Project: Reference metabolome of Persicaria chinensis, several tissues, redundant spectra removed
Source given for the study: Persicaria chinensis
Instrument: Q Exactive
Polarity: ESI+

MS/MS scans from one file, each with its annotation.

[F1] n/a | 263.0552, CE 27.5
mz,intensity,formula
217.050,399,C12H9O4+
199.039,304,C12H7O3+
189.055,999,C11H9O3+
179.034,68,C9H7O4+
171.056,52,
171.044,234,C11H7O2+
161.060,715,C10H9O2+
161.024,129,C9H5O3+
147.044,43,C9H7O2+
135.044,99,C8H7O2+
133.065,625,C9H9O+
133.029,263,C8H5O2+
121.029,75,C7H5O2+
115.055,119,C9H7+
107.050,800,C7H7O+
105.070,362,
105.034,192,C7H5O+
79.055,46,C6H7+
55.019,176,C3H3O+
-> The ion is C13H11O6+. Estimated probability 1.00.

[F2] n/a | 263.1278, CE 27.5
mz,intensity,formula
263.128,161,precursor
245.117,549,C15H17O3+
233.117,175,
227.107,164,C15H15O2+
217.122,192,C14H17O2+
215.107,185,
203.107,333,C13H15O2+
199.112,169,C14H15O+
187.112,294,
173.096,122,C12H13O+
159.081,142,C11H11O+
157.101,110,C12H13+
156.093,122,
135.081,999,C9H11O+
131.086,159,C10H11+
129.070,131,C10H9+
119.086,126,C9H11+
107.086,149,C8H11+
105.070,166,C8H9+
97.065,149,
93.070,108,C7H9+
91.055,163,C7H7+
-> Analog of parthenolide (C=C1C(=O)OC2C1CCC(C)=CCCC1(C)OC21); mass difference +13.9793, +O -H2. 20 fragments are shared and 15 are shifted. So [M+H]+ of C15H18O4. The link is tentative.

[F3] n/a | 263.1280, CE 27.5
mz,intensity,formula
263.128,258,precursor
245.117,495,C15H17O3+
233.118,140,
227.107,157,C15H15O2+
217.122,226,C14H17O2+
215.107,175,
203.107,309,C13H15O2+
199.112,247,C14H15O+
187.112,278,C13H15O+
159.117,118,C12H15+
135.081,999,C9H11O+
125.024,215,
119.086,128,C9H11+
107.086,122,C8H11+
105.070,154,C8H9+
97.065,174,C6H9O+
97.029,122,C5H5O2+
91.055,175,C7H7+
81.071,116,C6H9+
79.055,155,C6H7+
69.098,136,
69.034,126,C4H5O+
-> Level 3: related to the [M+H]+ ion of Rupestonic acid, C=C(C(=O)O)C1CCC(C)C2CC(=O)C(C)=C2C1, with +O -H2 (+13.9793 Da). 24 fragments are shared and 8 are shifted. Formula C15H18O4, [M+H]+. The scaffold is a hypothesis.

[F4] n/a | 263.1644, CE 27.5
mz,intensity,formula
263.164,115,precursor
221.153,209,C14H21O2+
205.123,152,C13H17O2+
181.123,120,C11H17O2+
159.117,127,C12H15+
153.091,135,C9H13O2+
139.112,239,C9H15O+
137.060,275,C8H9O2+
125.096,129,C8H13O+
111.081,184,C7H11O+
109.065,901,C7H9O+
107.086,416,C8H11+
104.993,458,
97.065,137,C6H9O+
95.086,131,C7H11+
95.050,112,C6H7O+
93.070,210,C7H9+
91.055,194,C7H7+
83.086,999,C6H11+
81.071,386,C6H9+
79.055,159,C6H7+
55.055,456,C4H7+
-> The ion is C16H23O3+. Estimated probability 1.00.

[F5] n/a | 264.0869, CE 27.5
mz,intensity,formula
264.087,47,precursor
246.076,47,C13H12NO4+
218.081,999,C12H12NO3+
200.071,346,C12H10NO2+
190.086,48,C11H12NO2+
172.076,136,C11H10NO+
165.055,165,C9H9O3+
147.044,142,C9H7O2+
136.076,202,C8H10NO+
123.044,422,C7H7O2+
119.049,649,C8H7O+
107.050,175,C7H7O+
100.040,279,C4H6NO2+
95.050,168,C6H7O+
91.055,236,C7H7+
72.045,63,C3H6NO+
55.019,70,C3H3O+
-> Ion C13H14NO5+, likely [M+H]+ of C13H13NO5; structure open. Estimated probability 0.97.
Candidates, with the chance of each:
0.44 O=C(O)C(Cc1ccc(O)cc1)N1C(=O)CCC1=O as [M+H]+
0.17 O=C(O)CCC(=O)NC(Cc1ccc(O)cc1)C(=O)O as [M+H-H2O]+
0.15 O=C1CC(=O)N(C(Cc2ccc(O)cc2)C(=O)O)C1 as [M+H]+
0.24 not listed

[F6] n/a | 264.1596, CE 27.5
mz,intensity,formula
264.160,627,precursor
219.174,53,
177.055,999,C10H9O3+
149.060,71,C9H9O2+
145.028,674,C9H5O2+
117.034,242,C8H5O+
89.039,64,C7H5+
-> The ion is C15H22NO3+. Class: Cinnamic acids and derivatives. Estimated probability 1.00.

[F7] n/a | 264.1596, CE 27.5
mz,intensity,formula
249.990,42,
147.081,999,C10H11O+
121.065,144,C8H9O+
119.086,535,C9H11+
96.090,55,
95.086,131,C7H11+
93.070,68,C7H9+
91.055,63,C7H7+
83.050,302,C5H7O+
81.071,153,C6H9+
78.081,41,
68.058,42,
67.055,116,C5H7+
57.071,41,C4H9+
55.055,244,C4H7+
-> Ion C15H22NO3+, likely [M+NH4]+ of C15H18O3; structure open. Estimated probability 0.98.

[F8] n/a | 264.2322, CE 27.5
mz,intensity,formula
264.232,999,precursor
246.222,26,C17H28N+
220.170,27,C14H22NO+
194.154,142,C12H20NO+
176.143,21,C12H18N+
168.175,38,C11H22N+
150.091,19,C9H12NO+
149.133,16,C11H17+
135.117,16,C10H15+
112.112,11,C7H14N+
109.102,15,C8H13+
107.086,42,C8H11+
97.065,35,C6H9O+
95.086,21,C7H11+
93.070,68,C7H9+
91.055,11,C7H7+
81.071,20,C6H9+
79.055,19,C6H7+
71.086,17,C5H11+
69.071,19,C5H9+
67.055,12,C5H7+
55.019,36,C3H3O+
-> The ion is C17H30NO+. Estimated probability 0.97.

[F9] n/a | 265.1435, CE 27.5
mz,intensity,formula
265.144,332,precursor
247.133,999,C15H19O3+
229.123,60,C15H17O2+
201.128,137,C14H17O+
173.133,68,C13H17+
159.117,47,C12H15+
149.096,599,C10H13O+
139.075,44,C8H11O2+
131.086,88,C10H11+
123.081,78,C8H11O+
121.065,131,C8H9O+
109.065,57,C7H9O+
105.070,76,C8H9+
95.086,59,C7H11+
93.070,70,C7H9+
91.055,75,C7H7+
81.071,121,C6H9+
79.055,78,C6H7+
-> The ion is C15H21O4+. Estimated probability 1.00.

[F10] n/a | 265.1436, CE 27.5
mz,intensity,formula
265.143,318,precursor
247.133,348,C15H19O3+
203.107,319,C13H15O2+
201.127,261,C14H17O+
187.112,337,C13H15O+
177.055,999,C10H9O3+
175.112,300,C12H15O+
175.076,562,C11H11O2+
161.096,326,C11H13O+
159.117,298,C12H15+
159.081,321,C11H11O+
147.081,333,C10H11O+
145.029,619,C9H5O2+
135.081,634,C9H11O+
131.086,350,C10H11+
121.065,317,C8H9O+
119.086,700,C9H11+
105.070,503,C8H9+
95.050,358,C6H7O+
93.071,329,C7H9+
91.055,375,C7H7+
69.034,278,C4H5O+
-> The ion is C15H21O4+. Estimated probability 1.00.

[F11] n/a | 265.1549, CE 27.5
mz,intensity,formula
265.155,104,precursor
248.129,47,C14H18NO3+
177.055,999,C10H9O3+ feruloyl acylium
149.060,97,C9H9O2+ from *C=Cc1ccc(O)c(OC)c1
145.029,632,C9H5O2+
122.072,57,
117.034,243,C8H5O+
89.108,129,C4H13N2+ from *NCCCCN
89.039,51,C7H5+
72.082,195,C4H10N+ from *CCCCN
-> C14H20N2O3, seen as [M+H]+. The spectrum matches Feruloylputrescine, COc1cc(C=CC(=O)NCCCCN)ccc1O (MSI level 2).

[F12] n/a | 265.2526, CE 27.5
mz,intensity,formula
265.253,999,precursor
247.242,375,C18H31+
149.133,204,C11H17+
135.117,430,C10H15+
123.117,103,C9H15+
121.101,585,C9H13+
111.117,134,C8H15+
111.081,145,C7H11O+
109.102,314,C8H13+
107.086,231,C8H11+
97.102,407,C7H13+
97.065,160,C6H9O+
95.086,686,C7H11+
93.070,394,C7H9+
83.086,629,C6H11+
81.071,684,C6H9+
79.055,283,C6H7+
71.086,132,C5H11+
69.071,858,C5H9+
67.055,559,C5H7+
57.071,253,C4H9+
55.055,569,C4H7+
-> Ion C18H33O+, likely [M+H-H2O]+ of C18H34O2; structure open. Estimated probability 0.93.

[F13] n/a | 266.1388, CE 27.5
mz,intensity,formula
266.139,420,precursor
248.129,72,C14H18NO3+
220.133,45,C13H18NO2+
169.073,55,
168.066,999,C8H10NO3+
151.063,183,C8H9NO2+•
150.055,308,C8H8NO2+
138.055,367,C7H8NO2+
123.068,143,C7H9NO+•
122.060,90,C7H8NO+
94.066,74,C6H8N+
-> The ion is C14H20NO4+. Class: Pyridines and derivatives. Estimated probability 1.00.

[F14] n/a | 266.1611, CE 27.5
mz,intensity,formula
266.161,405,precursor
234.135,176,C11H16N5O+
136.062,999,C5H6N5+
-> Ion C12H20N5O2+, likely [M+H]+ of C12H19N5O2; structure open. Class: Imidazopyrimidines. Estimated probability 0.99.

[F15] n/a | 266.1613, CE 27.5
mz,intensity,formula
266.162,187,precursor
136.062,999,C5H6N5+
121.065,59,C8H9O+
81.071,40,C6H9+
-> Ion C12H20N5O2+, likely [M+H]+ of C12H19N5O2; structure open. Class: Imidazopyrimidines. Estimated probability 0.96.

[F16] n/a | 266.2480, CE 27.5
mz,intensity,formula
266.248,852,precursor
222.222,999,C15H28N+
192.175,69,C13H22N+
166.159,117,C11H20N+
150.128,63,C10H16N+
-> The ion is C17H32NO+. Estimated probability 0.99.

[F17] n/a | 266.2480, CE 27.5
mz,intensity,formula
266.248,999,precursor
179.143,95,C12H19O+
168.175,248,C11H22N+
161.133,107,
151.148,135,C11H19+
149.133,165,C11H17+
119.086,211,C9H11+
109.102,366,C8H13+
107.086,388,C8H11+
105.070,218,C8H9+
95.086,700,C7H11+
95.050,122,C6H7O+
93.071,232,C7H9+
91.055,192,C7H7+
88.113,435,C5H14N+
81.071,370,C6H9+
81.034,260,C5H5O+
79.055,402,C6H7+
71.086,123,C5H11+
69.071,96,C5H9+
67.055,476,C5H7+
55.055,128,C4H7+
-> The ion is C17H32NO+. Estimated probability 1.00.

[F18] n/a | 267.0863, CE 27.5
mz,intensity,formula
123.044,77,C7H7O2+
105.034,999,C7H5O+
95.050,62,
85.029,97,C4H5O2+
81.034,96,C5H5O+
79.055,78,
69.034,61,C4H5O+
53.039,67,
-> Level 3: related to the [M+H-H2O]+ ion of Glucopyranose, 1-O-[(2E)-3-(2-hydroxyphenyl)-1-oxo-2-propen-1-yl]-, O=C(C=Cc1ccccc1O)OC1OC(CO)C(O)C(O)C1O, with -C2H2O (-42.0106 Da). 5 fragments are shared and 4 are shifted. That gives C13H15O6+. The link is tentative.

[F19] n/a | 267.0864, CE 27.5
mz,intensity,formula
249.076,115,C13H13O5+
180.081,55,
127.039,48,C6H7O3+
123.044,57,C7H7O2+
109.029,121,C6H5O2+
105.034,999,C7H5O+
95.050,87,C6H7O+
85.029,81,C4H5O2+
81.034,377,C5H5O+
79.055,67,C6H7+
69.034,105,C4H5O+
53.039,70,C4H5+
-> The ion is C13H15O6+. Class: Benzene and substituted derivatives. Estimated probability 1.00.
Candidates, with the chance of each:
0.42 vacciniin, O=C(OCC1OC(O)C(O)C(O)C1O)c1ccccc1 as [M+H-H2O]+
0.04 O=C(OC1C(CO)OC(O)C(O)C1O)c1ccccc1 as [M+H-H2O]+
0.03 O=C(OC1C(O)C2COC(O2)C1O)c1ccccc1 as [M+H]+
0.03 O=C(OC1C2OCC(O2)C(O)C1O)c1ccccc1 as [M+H]+
0.03 O=C(OC1C2COC(O2)C(O)C1O)c1ccccc1 as [M+H]+
0.45 not listed

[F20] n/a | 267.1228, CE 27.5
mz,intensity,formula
250.116,70,
249.112,999,C14H17O4+
229.099,69,
204.079,122,C12H12O3+•
187.075,207,C12H11O2+
170.073,95,
159.081,280,C11H11O+
157.065,105,C11H9O+
144.057,123,C10H8O+•
142.078,69,
131.085,143,C10H11+
129.070,128,C10H9+
128.062,81,
72.886,67,
51.932,64,
-> Ion C14H19O5+, likely [M+H]+ of C14H18O5; structure open. Estimated probability 0.95.

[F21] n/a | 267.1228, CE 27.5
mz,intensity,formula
249.149,344,
249.112,999,C14H17O4+
231.138,290,
197.045,143,C9H9O5+
187.076,171,C12H11O2+
159.081,166,C11H11O+
137.096,177,C9H13O+
133.101,196,C10H13+
131.086,153,C10H11+
124.040,287,
121.101,270,C9H13+
119.086,436,C9H11+
109.101,179,C8H13+
107.086,185,C8H11+
105.070,216,C8H9+
105.034,143,C7H5O+
95.086,141,C7H11+
91.055,238,C7H7+
81.071,160,C6H9+
79.055,143,C6H7+
69.034,167,C4H5O+
67.055,147,C5H7+
-> Ion C14H19O5+, likely [M+H]+ of C14H18O5; structure open. Estimated probability 0.91.

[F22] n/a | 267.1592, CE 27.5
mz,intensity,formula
267.159,316,precursor
249.149,227,C15H21O3+
231.138,380,C15H19O2+
189.127,119,C13H17O+
171.117,148,C13H15+
137.096,122,C9H13O+
135.117,152,C10H15+
133.101,665,C10H13+
121.065,126,C8H9O+
119.086,999,C9H11+
115.039,135,C5H7O3+
109.102,115,C8H13+
107.086,539,C8H11+
105.070,118,C8H9+
95.086,193,C7H11+
93.071,194,C7H9+
91.055,144,C7H7+
87.045,102,C4H7O2+
81.071,102,C6H9+
81.034,108,C5H5O+
79.055,94,C6H7+
67.055,98,C5H7+
-> The ion is C15H23O4+. Estimated probability 0.99.

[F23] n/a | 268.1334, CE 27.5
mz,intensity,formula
268.133,455,precursor
250.123,84,C17H16NO+
226.086,41,C14H12NO2+
222.128,330,C16H16N+
213.079,75,
208.112,489,C15H14N+
207.104,60,
194.097,240,C14H12N+
194.060,40,C13H8NO+
193.089,253,C14H11N+•
192.080,44,C14H10N+
182.097,59,C13H12N+
181.088,65,
180.081,999,C13H10N+
168.081,729,C12H10N+
167.073,217,C12H9N+•
154.065,66,C11H8N+
130.065,206,C9H8N+
105.070,58,C8H9+
81.071,83,C6H9+
79.055,52,C6H7+
-> Ion C17H18NO2+, likely [M+H]+ of C17H17NO2; structure open. Estimated probability 0.83.

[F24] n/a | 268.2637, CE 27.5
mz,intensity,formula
268.264,999,precursor
250.253,385,C17H32N+
240.138,23,
136.062,34,
121.101,18,C9H13+
109.102,40,C8H13+
107.086,26,C8H11+
105.070,77,C8H9+
98.097,63,C6H12N+
96.081,20,C6H10N+
95.086,117,C7H11+
93.070,43,C7H9+
84.081,50,C5H10N+
83.086,30,C6H11+
81.071,151,C6H9+
79.055,50,C6H7+
74.061,46,C3H8NO+
70.066,52,C4H8N+
69.071,135,C5H9+
67.055,159,C5H7+
56.050,19,C3H6N+
55.055,72,C4H7+
-> The ion is C17H34NO+. Estimated probability 1.00.

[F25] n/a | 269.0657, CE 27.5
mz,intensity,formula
137.024,999,C7H5O3+
-> Best ion formula, uncertain: C12H13O7+. Estimated probability 0.74.
